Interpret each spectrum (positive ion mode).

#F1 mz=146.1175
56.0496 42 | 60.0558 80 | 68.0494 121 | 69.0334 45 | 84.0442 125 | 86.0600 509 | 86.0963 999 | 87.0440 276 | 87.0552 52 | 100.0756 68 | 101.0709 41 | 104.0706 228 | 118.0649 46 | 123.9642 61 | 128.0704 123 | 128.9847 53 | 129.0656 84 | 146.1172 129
Composition C7H16NO2+; not identified further. (p = 1.00). RT 0.4 min.
Peaks:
56.0496 C3H6N+ (C4H10O2 lost)
68.0494 C4H6N+ (C3H10O2 lost)
69.0334 C4H5O+ (C3H11NO lost)
84.0442 C4H6NO+ (C3H10O lost)
86.0600 C4H8NO+ (C3H8O lost)
86.0963 C5H12N+ (C2H4O2 lost)
87.0440 C4H7O2+ (C3H9N lost)
100.0756 C5H10NO+ (C2H6O lost)
104.0706 C4H10NO2+ (C3H6 lost)
146.1172 C7H16NO2+ (precursor)

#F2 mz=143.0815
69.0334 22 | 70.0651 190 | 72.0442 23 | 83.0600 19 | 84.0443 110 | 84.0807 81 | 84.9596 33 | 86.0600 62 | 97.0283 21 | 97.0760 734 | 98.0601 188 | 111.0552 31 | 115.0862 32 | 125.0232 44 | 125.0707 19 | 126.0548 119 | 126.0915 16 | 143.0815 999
Composition C6H11N2O2+; not identified further. (p = 1.00). RT 0.4 min.
Peaks:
70.0651 C4H8N+ (C2H3NO2 lost)
84.0443 C4H6NO+ (C2H5NO lost)
84.0807 C5H10N+ (CHNO2 lost)
86.0600 C4H8NO+ (C2H3NO lost)
97.0760 C5H9N2+ (CH2O2 lost)
98.0601 C5H8NO+ (CH3NO lost)
111.0552 C5H7N2O+ (CH4O lost)
115.0862 C5H11N2O+ (CO lost)
126.0548 C6H8NO2+ (NH3 lost)
143.0815 C6H11N2O2+ (precursor)

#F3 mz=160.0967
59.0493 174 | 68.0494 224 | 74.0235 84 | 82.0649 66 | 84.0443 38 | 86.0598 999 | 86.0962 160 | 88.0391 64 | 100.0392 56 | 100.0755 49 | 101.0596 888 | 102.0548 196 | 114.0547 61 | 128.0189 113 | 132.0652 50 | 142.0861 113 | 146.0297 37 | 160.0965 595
Ion C7H14NO3+, likely [M+H]+ of C7H13NO3; structure open. (p = 0.90). RT 0.4 min.
Structure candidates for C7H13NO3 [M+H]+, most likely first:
C2:0 N-Acyl 5-aminovaleric acid, CC(=O)NCCCCC(=O)O (20%)
not listed (80%)
Peaks:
59.0493 C3H7O+
68.0494 C4H6N+ (C3H8O3 lost)
74.0235 C2H4NO2+ (C5H10O lost)
82.0649 C5H8N+ (C2H6O3 lost)
86.0598 C4H8NO+ (C3H6O2 lost)
86.0962 C5H12N+ (C2H2O3 lost)
88.0391 C3H6NO2+ (C4H8O lost)
100.0392 C4H6NO2+ (C3H8O lost)
100.0755 C5H10NO+ (C2H4O2 lost)
101.0596 C5H9O2+ (C2H5NO lost)
102.0548 C4H8NO2+ (C3H6O lost)
114.0547 C5H8NO2+ (C2H6O lost)
132.0652 C5H10NO3+ (C2H4 lost)
142.0861 C7H12NO2+ (H2O lost)
160.0965 C7H14NO3+ (precursor)

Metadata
Source given for the study: community of bacterial strains
MS platform: Q Exactive Plus
Preparation in this study: Strains grown in marine broth 14 days at 25 C, ethyl acetate extraction, C18 SPE cleanup, Hypersil GOLD C18 column, Q Exactive Plus, positive mode data-dependent MS/MS.
Sample: medium: marine broth; material: bacterial culture ethyl acetate extract; method: Q Exactive Plus, C18, positive mode; setting: sponge outer cup; extract: ethyl acetate
Study: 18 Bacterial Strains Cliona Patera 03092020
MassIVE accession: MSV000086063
